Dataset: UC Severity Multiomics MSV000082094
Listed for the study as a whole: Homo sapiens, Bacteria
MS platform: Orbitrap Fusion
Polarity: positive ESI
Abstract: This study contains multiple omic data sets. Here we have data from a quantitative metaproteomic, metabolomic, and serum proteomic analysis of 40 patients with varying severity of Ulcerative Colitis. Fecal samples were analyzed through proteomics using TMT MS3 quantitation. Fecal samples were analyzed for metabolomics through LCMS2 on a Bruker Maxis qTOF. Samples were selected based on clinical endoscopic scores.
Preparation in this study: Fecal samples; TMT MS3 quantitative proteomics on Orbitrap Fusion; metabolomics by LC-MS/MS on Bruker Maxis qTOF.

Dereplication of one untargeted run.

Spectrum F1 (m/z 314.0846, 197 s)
92.0482 6 C6H6N+
120.0445 56 C7H6NO+ loss of C6H10O7
121.0490 5
148.0385 100 C8H6NO2+ loss of C5H10O6
149.0420 10
166.0486 76 C8H8NO3+ loss of C5H8O5
167.0522 7
180.0625 5
-> Likely formula C13H15NO8 ([M+H]+, ion C13H16NO8+). (p = 0.97)

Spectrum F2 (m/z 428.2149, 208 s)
138.0897 6 C8H12NO+
182.0798 5 C9H12NO3+
255.1106 36 C15H15N2O2+ loss of C8H15NO3
256.1126 5
273.1205 100 C15H17N2O3+ loss of C8H13NO2
274.1244 18
-> Ion formula C23H30N3O5+; adduct and structure open. (p = 0.97)

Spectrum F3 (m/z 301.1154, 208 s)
91.0541 6 C7H7+
93.0713 5
103.0545 40 C8H7+ loss of C8H10N2O4
120.0799 100 C8H10N+ loss of C8H7NO4
121.0836 14
150.0549 4 C8H8NO2+ loss of C8H9NO2
-> Likely formula C16H16N2O4 ([M+H]+, ion C16H17N2O4+). Likely class: Carboxylic acids and derivatives. (p = 0.93).
Candidates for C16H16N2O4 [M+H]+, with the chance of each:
  NC(Cc1ccccc1)C(=O)Nc1ccc(O)c(C(=O)O)c1 (in silico): 0.23
  something else: 0.77

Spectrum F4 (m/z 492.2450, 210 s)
86.0972 9 C5H12N+
110.0717 9
120.0784 11
132.0789 12 C9H10N+
159.1104 60
173.1294 8
187.1070 36 C8H15N2O3+
188.0695 100 C11H10NO2+
188.1063 11 C12H14NO+
189.0772 9 C9H9N4O+
201.1219 15 C9H17N2O3+
205.0957 56 C11H13N2O2+
206.1002 9
223.1544 9
226.1130 7 C5H16N5O5+
245.0940 10 C18H13O+
260.1371 9 C14H18N3O2+
306.1430 22 C15H20N3O4+ loss of C8H14N2O3
-> Likely formula C23H33N5O7 ([M+H]+, ion C23H34N5O7+). (p = 0.95).
Candidates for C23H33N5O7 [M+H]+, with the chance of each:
  CC(C)C(NC(=O)C(N)CO)C(=O)NC(C(=O)NC(Cc1c[nH]c2ccccc12)C(=O)O)C(C)O (in silico): 0.21
  something else: 0.79

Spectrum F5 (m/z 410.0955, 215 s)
120.0811 18 C8H10N+
136.0741 13 C8H10NO+
138.0923 14
160.0354 10 C4H6N3O4+
239.0936 13 C15H13NO2+•
243.0874 12 C14H13NO3+•
273.0662 14 C17H9N2O2+ loss of C3H7NO5
318.0804 12
320.0605 24 C14H12N2O7+•
329.0509 22 C16H11NO7+•
330.0839 28 C19H12N3O3+ loss of CH4O4
338.0684 12
346.0799 30 C19H12N3O4+ loss of CH2O2 + H2O
374.0738 100 C20H12N3O5+ loss of 2 H2O
375.0791 19
392.0826 84
393.0886 27
410.0937 18 C20H16N3O7+ (precursor)
-> Likely formula C20H15N3O7 ([M+H]+, ion C20H16N3O7+). (p = 0.90)

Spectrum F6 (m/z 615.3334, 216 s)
86.0970 20 C5H12N+
157.0946 25
167.0801 64 C8H11N2O2+
168.0833 12
173.1265 23
185.0907 92 C8H13N2O3+
201.1217 82 C9H17N2O3+
202.1216 18 C13H16NO+
203.1369 34
280.1621 62
281.1640 11
290.1674 16
298.1720 29 C9H24N5O6+
369.2102 14
387.2216 100
395.1923 14
413.1988 13
613.3370 14
-> Likely formula C27H46N6O10 ([M+H]+, ion C27H47N6O10+). Likely class: Polypeptides. (p = 0.96)

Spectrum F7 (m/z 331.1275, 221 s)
108.0789 61
118.0284 10 C7H4NO+
146.0209 13
164.0359 13
168.0993 28
183.0971 9
185.1049 10
194.0770 22
197.1053 19 C13H13N2+ loss of C4H6O5
212.0962 12
225.0999 34 C14H13N2O+ loss of C3H6O4
253.0959 11 C15H13N2O2+ loss of C2H6O3
267.1195 9
269.1250 18
285.1212 11 C16H17N2O3+ loss of CH2O2
295.1039 36
313.1163 100 C17H17N2O4+ loss of H2O
331.1230 11
-> Likely formula C17H18N2O5 ([M+H]+, ion C17H19N2O5+). (p = 0.94)

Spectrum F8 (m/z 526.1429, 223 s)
86.0986 5
110.0721 13
120.0821 9 C5H11FNO+
136.0790 5
171.1117 7
177.0962 6
187.1428 5
200.1377 7
201.1202 6
229.1492 8
244.1301 8
472.1151 12
490.1244 68 C24H15F3N7O2+ loss of 2 H2O
491.1232 24 C24H17F2N6O4+ loss of H2FN
492.1231 8 C23H16F2N7O4+ loss of CH3F
508.1350 100 C24H17F3N7O3+ loss of H2O
509.1387 42
526.1420 33 C24H19F3N7O4+ (precursor)
-> Formula only (level 4): ion C24H19F3N7O4+; adduct uncertain.

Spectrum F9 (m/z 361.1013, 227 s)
106.0658 11 C7H8N+
134.0603 15 C8H8NO+
162.0539 100 C9H8NO2+ loss of C8H9NO5
163.0596 9
180.0644 91 C9H10NO3+ loss of C8H7NO4
181.0677 8
-> Likely formula C17H16N2O7 ([M+H]+, ion C17H17N2O7+). (p = 0.91)

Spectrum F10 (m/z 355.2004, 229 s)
110.0729 6
117.0704 8 C9H9+
119.0519 5
144.0806 100 C10H10N+
158.0934 7
184.0955 8 C9H14NO3+ loss of C12H13N
194.1173 14 C11H16NO2+ loss of C10H11NO
197.1066 21 C13H13N2+ loss of C8H14O3
198.1133 6
199.1125 6
211.0824 7
212.1271 15 C11H18NO3+ loss of C10H9N
221.1145 8 C13H17O3+ loss of C8H10N2
236.1290 7
293.1589 7
321.1571 8 C20H21N2O2+ loss of CH6O
353.1836 67
355.1989 5 C21H27N2O3+ (precursor)
-> Ion formula C21H27N2O3+; adduct and structure open. (p = 1.00)

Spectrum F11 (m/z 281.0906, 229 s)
118.0302 15
118.0651 8 C8H8N+ loss of C8H5NO3
146.0239 11
164.0340 13 C8H6NO3+ loss of C8H7N
180.0813 23 C13H10N+ loss of C3H3NO3
191.0703 6
192.0711 5
205.0777 5
206.0815 31
207.0901 100 C14H11N2+ loss of C2H2O3
208.0926 19
217.0752 6 C15H9N2+ loss of CH2O2 + H2O
219.0882 8
234.0780 9
235.0863 48 C15H11N2O+ loss of CH2O2
236.0865 11
263.0794 40 C16H11N2O2+ loss of H2O
264.0878 5
-> Likely formula C16H12N2O3 ([M+H]+, ion C16H13N2O3+). (p = 0.96).
Candidates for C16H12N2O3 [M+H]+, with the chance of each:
  2-hydroxy-5-(1H-indol-3-ylmethylideneamino)benzoic acid, O=C(O)c1cc(N=Cc2c[nH]c3ccccc23)ccc1O: 0.28
  O=C1C2Nc3ccccc3C2=Nc2ccccc2C1(O)O: 0.05
  something else: 0.67

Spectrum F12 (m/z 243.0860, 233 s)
103.0543 56 C8H7+ loss of C4H4N4O2
116.0489 22 C8H6N+ loss of C4H5N3O2
118.0646 29 C8H8N+ loss of C4H3N3O2
128.0505 8
130.0654 27 C9H8N+ loss of C3H3N3O2
143.0606 11 C9H7N2+ loss of C3H4N2O2
145.0745 49 C9H9N2+ loss of C3H2N2O2
146.0808 6
157.0638 16
170.0700 69 C10H8N3+ loss of C2H3NO2
171.0727 9
172.0860 100 C10H10N3+ loss of C2HNO2
173.0887 9
198.0653 91 C11H8N3O+ loss of CH3NO
199.0690 15
200.0815 13 C11H10N3O+ loss of HNCO
216.0759 49 C11H10N3O2+ loss of HCN
243.0872 18 C12H11N4O2+ (precursor)
-> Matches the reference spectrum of lumichrome. Formula C12H10N4O2, ion [M+H]+, structure Cc1cc2nc3[nH]c(=O)[nH]c(=O)c3nc2cc1C. Belongs to Organoheterocyclic compounds > Pteridines and derivatives.

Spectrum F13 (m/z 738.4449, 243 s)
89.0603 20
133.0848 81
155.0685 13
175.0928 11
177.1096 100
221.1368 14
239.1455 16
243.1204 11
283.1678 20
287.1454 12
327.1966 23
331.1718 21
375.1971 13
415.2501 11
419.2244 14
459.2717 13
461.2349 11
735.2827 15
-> No confident match or formula.

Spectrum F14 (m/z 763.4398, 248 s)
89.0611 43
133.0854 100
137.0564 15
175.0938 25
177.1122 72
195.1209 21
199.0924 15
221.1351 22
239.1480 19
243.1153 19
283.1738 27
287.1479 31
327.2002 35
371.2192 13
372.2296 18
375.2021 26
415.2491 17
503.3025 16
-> Unknown.

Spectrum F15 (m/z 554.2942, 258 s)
120.0800 89 C8H10N+
121.0834 15
152.1078 6
165.1020 100 C9H13N2O+
166.0824 22 C4H12N3O4+
175.0911 6
180.0997 11
186.0918 12 C12H12NO+
214.1537 14 C10H20N3O2+
237.0836 8 C6H13N4O6+
242.0819 24
243.0932 7
259.1074 34 C14H15N2O3+
260.1129 8
261.1307 6
276.1329 71 C14H18N3O3+
277.1370 10
279.1665 8
-> Likely formula C29H39N5O6 ([M+H]+, ion C29H40N5O6+). Likely class: Polypeptides. (p = 0.94).
Candidates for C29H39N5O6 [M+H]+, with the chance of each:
  CC(C)CC(NC(=O)C(CCC(N)=O)NC(=O)C(N)Cc1ccccc1)C(=O)NC(Cc1ccccc1)C(=O)O (in silico): 0.11
  CCC(C)C(NC(=O)C(CCC(N)=O)NC(=O)C(N)Cc1ccccc1)C(=O)NC(Cc1ccccc1)C(=O)O (in silico): 0.06
  something else: 0.83

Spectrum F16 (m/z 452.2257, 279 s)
153.0701 5 C12H9+
178.0763 10 C14H10+•
179.0838 5 C14H11+
180.0806 28 C13H10N+
190.0640 21 C14H8N+
191.0697 5
192.0696 6
206.0825 14 C14H10N2+•
207.0907 100 C14H11N2+
208.0942 17
235.0957 28
236.1012 5
-> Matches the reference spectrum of Valeryl-4-hydroxyvalsartan. Formula C24H29N5O4, ion [M+H]+, structure CC(O)CCC(=O)N(Cc1ccc(-c2ccccc2-c2nn[nH]n2)cc1)C(C(=O)O)C(C)C. Compound class: Organic acids and derivatives / Carboxylic acids and derivatives.

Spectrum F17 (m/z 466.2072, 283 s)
178.0760 11 C14H10+•
180.0798 21 C13H10N+
181.0862 4 C10H13O3+
190.0657 13 C14H8N+
191.0655 6 C6H11N2O5+
205.0735 5 C14H9N2+
206.0811 13 C11H12NO3+
207.0899 100 C14H11N2+
208.0908 10
235.0961 32
-> Likely formula C24H27N5O5 ([M+H]+, ion C24H28N5O5+). Likely class: Carboxylic acids and derivatives. (p = 0.92).
Candidates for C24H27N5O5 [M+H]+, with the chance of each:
  CC(C)C(C(=O)O)N(Cc1ccc(-c2ccccc2-c2nn[nH]n2)cc1)C(=O)CCCC(=O)O (in silico): 0.22
  something else: 0.78

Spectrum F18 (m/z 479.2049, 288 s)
167.0828 5 C7H16ClO2+
181.0987 5 C8H18ClO2+
182.0934 11 C7H17ClNO2+
210.0878 9 C8H17ClNO3+
211.1084 18
212.1104 4
224.0804 9
238.1190 100 C10H21ClNO3+
239.1221 16
268.1291 56
269.1334 10
-> Likely formula C28H31ClN2O3 ([M+H]+, ion C28H32ClN2O3+). Likely class: Benzene and substituted derivatives. (p = 0.99)

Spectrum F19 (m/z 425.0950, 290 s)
213.0618 12 C9H11NO5+•
305.0874 25
315.0748 18 C19H11N2O3+ loss of C2H6O5
316.0865 16
317.0833 10
333.0859 44 C19H13N2O4+ loss of C2H4O4
334.0921 12
343.0667 15 C17H13NO7+•
344.0756 9 C17H14NO7+ loss of C4H3NO
361.0806 45 C20H13N2O5+ loss of CH2O2 + H2O
362.0896 13 C20H14N2O5+•
371.0656 100 C21H11N2O5+ loss of 3 H2O
372.0666 19
389.0724 98 C21H13N2O6+ loss of 2 H2O
390.0818 26 C21H14N2O6+•
392.2220 13
407.0865 26 C21H15N2O7+ loss of H2O
408.0880 19
-> Likely formula C21H16N2O8 ([M+H]+, ion C21H17N2O8+). Likely class: Benzene and substituted derivatives. (p = 0.91)

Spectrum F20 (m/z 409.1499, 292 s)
149.0154 18 C9H6Cl+
165.0084 39 C9H6ClO+
170.0584 52 C11H8NO+
176.0348 17
178.0411 19 C10H9ClN+
206.0356 100 C11H9ClNO+
207.0385 17
208.0330 14
208.0597 92 C10H10NO4+
220.0513 82 C12H11ClNO+ loss of C8H15NO4
222.0484 15
232.0529 27 C13H11ClNO+ loss of C7H15NO4
238.0615 39 C12H13ClNO2+ loss of C8H13NO3
248.0433 16
260.0453 33 C14H11ClNO2+ loss of C6H15NO3
288.0391 18
294.0889 19 C15H17ClNO3+ loss of C5H9NO2
334.0814 36 C17H17ClNO4+ (*C1=C(C(=O)OCC)C(c2ccccc2Cl)C(C(=O)OC)=C(C)N1)
-> Best structure, with high confidence: amlodipine, CCOC(=O)C1=C(COCCN)NC(C)=C(C(=O)OC)C1c1ccccc1Cl (C20H25ClN2O5, [M+H]+). (p = 0.96).
Candidates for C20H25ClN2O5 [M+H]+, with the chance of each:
  amlodipine, CCOC(=O)C1=C(COCCN)NC(C)=C(C(=O)OC)C1c1ccccc1Cl: 0.96
  something else: 0.04

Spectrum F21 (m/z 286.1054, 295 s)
81.0321 6 C5H5O+
91.0544 18 C7H7+ loss of C9H9NO4
92.0543 9
103.0554 18
105.0699 100 C8H9+ loss of C8H7NO4
106.0732 7
108.0412 13
123.0779 12
136.0422 24
142.1208 6
158.0736 7
164.0592 6
178.0548 7
179.0713 6
179.1120 7
184.0790 6
255.0934 6
268.0953 21 C16H14NO3+ loss of H2O
-> Likely formula C16H15NO4 ([M+H]+, ion C16H16NO4+). (p = 0.96)

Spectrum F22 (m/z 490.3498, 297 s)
100.0760 8 C5H10NO+
121.0635 9 C8H9O+
145.1027 7
161.0922 14
161.1313 33 C12H17+
180.0997 7 C10H14NO2+
255.2094 33 C19H27+
256.2114 8
273.2189 67 C19H29O+
274.2224 21
383.2926 33 C26H39O2+ loss of C3H9NO3
412.3183 33 C27H42NO2+ loss of C2H6O3
413.3207 10
430.3297 100 C27H44NO3+ loss of C2H4O2
431.3335 33
472.3351 13
473.3517 10
490.3504 20 C29H48NO5+ (precursor)
-> Likely formula C29H47NO5 ([M+H]+, ion C29H48NO5+). Likely class: Steroids and steroid derivatives. (p = 0.93).
Candidates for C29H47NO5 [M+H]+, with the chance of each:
  CC(=O)OC1CC(CO)CNC12OC1CC3C4CCC5CC(O)CCC5(C)C4CCC3(C)C1C2C (in silico): 0.15
  CC(=O)OC1CCC2(C)C(CCC3C2CCC2(C)C3CC3OC4(NCC(CO)CC4O)C(C)C32)C1 (in silico): 0.03
  something else: 0.82

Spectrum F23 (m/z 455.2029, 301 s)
95.0507 40
131.0849 19 C10H11+
157.0997 20 C12H13+
159.0793 22 C11H11O+
171.0792 43 C12H11O+
171.1155 32 C13H15+
173.0960 24 C12H13O+
185.0944 100 C13H13O+
197.0953 79 C14H13O+
199.1102 49 C14H15O+
207.0919 39
207.1131 30
217.0856 27 C13H13O3+
227.1043 24 C15H15O2+
235.1098 62 C17H15O+
245.1161 32 C15H17O3+
247.0965 28 C14H15O4+
413.1908 24 C24H29O6+ loss of C2H2O
-> Ion formula C26H31O7+; adduct and structure open. (p = 0.98)

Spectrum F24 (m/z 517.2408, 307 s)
95.0487 22 C6H7O+
159.0797 23 C11H11O+
159.1173 21 C12H15+
173.0964 36 C12H13O+
185.0950 100 C13H13O+
187.1108 28 C13H15O+
199.1099 35 C14H15O+
211.1091 25
223.1086 25
227.1055 24 C15H15O2+
229.1194 23
237.1251 34 C17H17O+
245.1127 44
249.1236 24
251.1414 21 C18H19O+
351.1909 31
379.1852 34
397.1947 21
-> Likely formula C28H36O9 ([M+H]+, ion C28H37O9+). (p = 0.93)

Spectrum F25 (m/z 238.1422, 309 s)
91.0544 8 C7H7+ loss of C6H13NO3
106.0671 12
107.0514 7
107.0738 10
108.0839 12
109.0635 25 C7H9O+ loss of C6H11NO2
117.0697 12 C9H9+ loss of C4H11NO3
119.0893 8
120.0651 7 C4H10NO3+ loss of C9H10
120.0841 13
121.0911 8
122.0718 6
136.1118 20 C9H14N+ loss of C4H6O3
148.0760 65 C9H10NO+ loss of C4H10O2
149.0778 6
162.0885 6
178.1217 100 C11H16NO+ loss of C2H4O2
179.1246 19
-> Likely formula C13H19NO3 ([M+H]+, ion C13H20NO3+). (p = 0.92)

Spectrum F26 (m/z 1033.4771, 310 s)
245.1144 9 C15H17O3+
397.1969 9 C24H29O5+
415.2033 10 C31H27O+
421.1977 7 C26H29O5+
439.2072 14 C26H31O6+
440.2093 4
457.2142 11 C33H29O2+
499.2259 12 C35H31O3+
517.2371 100
518.2420 29
519.2429 6
-> Ion formula C56H73O18+; adduct and structure open. (p = 0.97)

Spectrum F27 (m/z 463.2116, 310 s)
196.1112 16 C14H14N+
252.1364 100 C17H18NO+ (*CCC(C(=O)NC)(c1ccccc1)c1ccccc1)
253.1404 16
-> Best structure, with high confidence: desmethyl loperamide, CNC(=O)C(CCN1CCC(O)(c2ccc(Cl)cc2)CC1)(c1ccccc1)c1ccccc1 (C28H31ClN2O2, [M+H]+). Likely class: Benzene and substituted derivatives. (p = 0.99).
Candidates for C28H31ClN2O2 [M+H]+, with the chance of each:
  desmethyl loperamide, CNC(=O)C(CCN1CCC(O)(c2ccc(Cl)cc2)CC1)(c1ccccc1)c1ccccc1: 0.99
  something else: 0.01

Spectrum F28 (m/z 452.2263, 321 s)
168.0808 7 C12H10N+
178.0614 5
180.0814 9
194.0721 19 C14H10O+•
195.0889 11 C10H13NO3+•
196.0740 17 C13H10NO+
205.0717 6 C9H9N4O2+
206.0583 8 C14H8NO+
208.0618 5 C11H6N5+
222.0790 7
223.0861 100 C14H11N2O+
224.0861 10
225.0995 7
226.0867 5 C14H12NO2+
251.0893 16 C11H13N3O4+•
252.0954 7
307.1416 15 C19H19N2O2+ loss of C5H11N3O2
-> Likely formula C24H29N5O4 ([M+H]+, ion C24H30N5O4+). Likely class: Carboxylic acids and derivatives. (p = 0.95).
Candidates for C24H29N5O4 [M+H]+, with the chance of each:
  CCCCC(=O)N(Cc1ccc(-c2ccccc2-c2nn[nH]n2)c(O)c1)C(C(=O)O)C(C)C (in silico): 0.09
  Valeryl-4-hydroxyvalsartan, CC(O)CCC(=O)N(Cc1ccc(-c2ccccc2-c2nn[nH]n2)cc1)C(C(=O)O)C(C)C: 0.04
  something else: 0.87

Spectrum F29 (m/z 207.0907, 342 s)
140.0495 12 C10H6N+ loss of C4H5N
152.0622 59 C12H8+•
153.0683 41 C12H9+ loss of C2H2N2
155.0615 9
163.0543 29 C13H7+ loss of CH4N2
164.0553 13
165.0688 29 C13H9+ loss of CH2N2
169.0646 16
177.0592 14
178.0667 33
179.0703 26
180.0802 65 C13H10N+ loss of HCN
181.0835 9
190.0650 100 C14H8N+ loss of NH3
191.0691 31
192.0680 41 C13H8N2+•
205.0755 98
207.0910 27 C14H11N2+ (precursor)
-> Ion formula C14H11N2+; adduct and structure open. (p = 1.00)
